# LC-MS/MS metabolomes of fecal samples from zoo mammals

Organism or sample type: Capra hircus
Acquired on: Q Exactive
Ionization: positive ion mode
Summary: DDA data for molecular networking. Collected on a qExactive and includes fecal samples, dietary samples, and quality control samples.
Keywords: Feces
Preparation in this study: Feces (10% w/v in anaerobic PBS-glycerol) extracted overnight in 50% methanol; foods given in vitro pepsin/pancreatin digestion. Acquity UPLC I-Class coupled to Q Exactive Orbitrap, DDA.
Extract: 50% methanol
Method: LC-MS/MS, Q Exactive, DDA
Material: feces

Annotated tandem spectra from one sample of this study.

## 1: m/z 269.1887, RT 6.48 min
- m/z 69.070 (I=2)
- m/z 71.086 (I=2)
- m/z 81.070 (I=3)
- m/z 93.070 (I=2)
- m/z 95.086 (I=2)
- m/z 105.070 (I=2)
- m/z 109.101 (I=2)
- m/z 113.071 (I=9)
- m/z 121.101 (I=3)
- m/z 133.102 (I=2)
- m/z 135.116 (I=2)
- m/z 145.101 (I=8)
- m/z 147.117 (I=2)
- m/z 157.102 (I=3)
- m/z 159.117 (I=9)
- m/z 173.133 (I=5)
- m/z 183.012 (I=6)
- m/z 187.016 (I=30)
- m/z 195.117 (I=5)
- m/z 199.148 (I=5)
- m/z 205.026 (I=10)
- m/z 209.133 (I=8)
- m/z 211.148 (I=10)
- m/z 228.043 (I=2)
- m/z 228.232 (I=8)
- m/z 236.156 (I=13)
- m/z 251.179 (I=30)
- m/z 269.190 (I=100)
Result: Composition C19H25O+; not identified further.
Peak assignments: 269.190 = C19H25O+ precursor; 251.179 = C19H23+ (H2O lost); 236.156 = C18H20+•; 211.148 = C16H19+ (C3H6O lost); 209.133 = C16H17+ (C3H8O lost); 199.148 = C15H19+ (C4H6O lost); 195.117 = C15H15+ (C4H10O lost); 173.133 = C13H17+ (C6H8O lost); 159.117 = C12H15+; 147.117 = C11H15+; 145.101 = C11H13+; 135.116 = C10H15+; 133.102 = C10H13+; 121.101 = C9H13+; 109.101 = C8H13+; 105.070 = C8H9+; 95.086 = C7H11+; 93.070 = C7H9+; 81.070 = C6H9+; 71.086 = C5H11+; 69.070 = C5H9+

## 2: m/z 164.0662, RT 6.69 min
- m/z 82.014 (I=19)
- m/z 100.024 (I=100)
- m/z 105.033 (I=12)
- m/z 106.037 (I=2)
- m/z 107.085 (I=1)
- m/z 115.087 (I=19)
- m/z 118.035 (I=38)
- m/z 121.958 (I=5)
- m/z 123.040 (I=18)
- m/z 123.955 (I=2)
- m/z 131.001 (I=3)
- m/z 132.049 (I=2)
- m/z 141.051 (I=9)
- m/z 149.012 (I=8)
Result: No confident match or formula.

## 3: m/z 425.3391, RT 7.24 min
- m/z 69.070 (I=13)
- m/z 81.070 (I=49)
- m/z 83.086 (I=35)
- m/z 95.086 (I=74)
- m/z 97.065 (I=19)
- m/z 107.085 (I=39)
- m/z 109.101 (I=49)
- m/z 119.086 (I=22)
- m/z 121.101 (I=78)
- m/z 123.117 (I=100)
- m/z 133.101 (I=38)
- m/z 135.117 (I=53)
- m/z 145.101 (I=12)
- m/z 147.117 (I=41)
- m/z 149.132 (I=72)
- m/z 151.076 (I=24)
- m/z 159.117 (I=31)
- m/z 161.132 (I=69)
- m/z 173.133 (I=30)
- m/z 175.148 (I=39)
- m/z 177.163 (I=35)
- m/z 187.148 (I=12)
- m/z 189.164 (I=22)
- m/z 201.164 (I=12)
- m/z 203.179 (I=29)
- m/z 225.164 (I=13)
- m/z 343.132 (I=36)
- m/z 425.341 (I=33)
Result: Composition C29H45O2+; not identified further.
Peak assignments: 425.341 = C29H45O2+ precursor; 225.164 = C17H21+; 203.179 = C15H23+; 201.164 = C15H21+; 189.164 = C14H21+; 187.148 = C14H19+; 177.163 = C13H21+; 175.148 = C13H19+; 173.133 = C13H17+; 161.132 = C12H17+; 159.117 = C12H15+; 151.076 = C9H11O2+; 149.132 = C11H17+; 147.117 = C11H15+; 145.101 = C11H13+; 135.117 = C10H15+; 133.101 = C10H13+; 123.117 = C9H15+; 121.101 = C9H13+; 119.086 = C9H11+; 109.101 = C8H13+; 107.085 = C8H11+; 97.065 = C6H9O+; 95.086 = C7H11+; 83.086 = C6H11+; 81.070 = C6H9+; 69.070 = C5H9+

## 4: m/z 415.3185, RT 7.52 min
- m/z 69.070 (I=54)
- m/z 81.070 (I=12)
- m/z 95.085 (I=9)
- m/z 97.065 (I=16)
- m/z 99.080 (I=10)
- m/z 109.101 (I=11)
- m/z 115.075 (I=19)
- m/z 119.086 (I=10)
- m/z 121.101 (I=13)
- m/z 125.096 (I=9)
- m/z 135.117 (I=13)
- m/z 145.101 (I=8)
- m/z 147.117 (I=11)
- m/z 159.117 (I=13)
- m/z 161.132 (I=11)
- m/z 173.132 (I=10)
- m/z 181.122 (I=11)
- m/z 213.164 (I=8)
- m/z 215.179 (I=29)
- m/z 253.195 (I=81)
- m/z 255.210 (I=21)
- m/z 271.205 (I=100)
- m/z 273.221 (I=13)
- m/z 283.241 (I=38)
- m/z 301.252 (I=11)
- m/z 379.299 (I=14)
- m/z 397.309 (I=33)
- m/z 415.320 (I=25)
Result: Level 3: related to the [M+H]+ ion of 24-oxocholesterol (LMST01010133), CC(C)C(=O)CCC(C)C1CCC2C3CC=C4CC(O)CCC4(C)C3CCC12C, with +O -H2 (+13.9793 Da). So [M+H]+ of C27H42O3. The formula is firmer than the structure.
Peak assignments: 415.320 = C27H43O3+ precursor; 397.309 = C27H41O2+ (H2O lost); 379.299 = C27H39O+ (2 H2O lost); 283.241 = C21H31+; 273.221 = C19H29O+; 271.205 = C19H27O+; 255.210 = C19H27+; 253.195 = C19H25+; 215.179 = C16H23+; 213.164 = C16H21+; 173.132 = C13H17+; 161.132 = C12H17+; 159.117 = C12H15+; 147.117 = C11H15+; 145.101 = C11H13+; 135.117 = C10H15+; 125.096 = C8H13O+; 121.101 = C9H13+; 119.086 = C9H11+; 109.101 = C8H13+; 95.085 = C7H11+; 81.070 = C6H9+; 69.070 = C5H9+

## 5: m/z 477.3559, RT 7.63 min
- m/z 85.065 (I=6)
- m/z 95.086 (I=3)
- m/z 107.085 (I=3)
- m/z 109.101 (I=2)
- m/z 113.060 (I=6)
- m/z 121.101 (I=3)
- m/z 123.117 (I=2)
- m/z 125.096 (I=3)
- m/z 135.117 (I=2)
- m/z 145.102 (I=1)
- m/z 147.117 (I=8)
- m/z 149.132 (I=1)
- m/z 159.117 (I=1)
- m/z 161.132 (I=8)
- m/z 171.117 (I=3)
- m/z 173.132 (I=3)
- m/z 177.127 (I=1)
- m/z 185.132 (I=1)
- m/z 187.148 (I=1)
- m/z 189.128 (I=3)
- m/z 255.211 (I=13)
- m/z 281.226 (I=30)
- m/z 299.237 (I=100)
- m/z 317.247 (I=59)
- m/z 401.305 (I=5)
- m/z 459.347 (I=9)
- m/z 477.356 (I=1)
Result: Composition C29H49O5+; not identified further.
Peak assignments: 477.356 = C29H49O5+ precursor; 459.347 = C29H47O4+ (H2O lost); 401.305 = C26H41O3+ (C3H8O2 lost); 317.247 = C21H33O2+; 299.237 = C21H31O+; 255.211 = C19H27+; 161.132 = C12H17+; 147.117 = C11H15+; 113.060 = C6H9O2+; 85.065 = C5H9O+

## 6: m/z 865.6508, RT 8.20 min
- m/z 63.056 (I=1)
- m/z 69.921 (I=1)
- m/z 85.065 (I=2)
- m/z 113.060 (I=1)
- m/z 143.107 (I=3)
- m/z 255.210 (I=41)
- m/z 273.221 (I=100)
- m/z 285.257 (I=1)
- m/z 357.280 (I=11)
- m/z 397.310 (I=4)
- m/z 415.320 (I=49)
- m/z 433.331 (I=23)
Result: Composition C54H89O8+; not identified further.
Peak assignments: 433.331 = C27H45O4+; 415.320 = C27H43O3+; 397.310 = C27H41O2+; 357.280 = C24H37O2+; 273.221 = C19H29O+; 255.210 = C19H27+

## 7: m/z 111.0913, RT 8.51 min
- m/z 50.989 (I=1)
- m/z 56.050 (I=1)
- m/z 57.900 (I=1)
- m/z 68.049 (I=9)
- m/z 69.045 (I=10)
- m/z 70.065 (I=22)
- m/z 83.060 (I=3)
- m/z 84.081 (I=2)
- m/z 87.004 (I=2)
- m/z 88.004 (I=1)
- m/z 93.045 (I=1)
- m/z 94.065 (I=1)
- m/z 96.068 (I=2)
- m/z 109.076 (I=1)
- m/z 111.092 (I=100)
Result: Composition C6H11N2+; not identified further.
Peak assignments: 111.092 = C6H11N2+ precursor; 94.065 = C6H8N+ (NH3 lost); 84.081 = C5H10N+ (HCN lost); 83.060 = C4H7N2+ (C2H4 lost); 70.065 = C4H8N+ (C2H3N lost); 69.045 = C3H5N2+ (C3H6 lost); 68.049 = C4H6N+ (C2H5N lost); 56.050 = C3H6N+ (C3H5N lost)

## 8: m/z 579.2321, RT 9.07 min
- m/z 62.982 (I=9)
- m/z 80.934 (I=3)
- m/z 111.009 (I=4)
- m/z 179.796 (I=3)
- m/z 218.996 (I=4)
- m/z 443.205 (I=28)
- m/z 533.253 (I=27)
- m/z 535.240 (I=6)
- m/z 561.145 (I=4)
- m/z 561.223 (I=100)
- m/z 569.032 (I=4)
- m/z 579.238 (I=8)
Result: Unassigned.
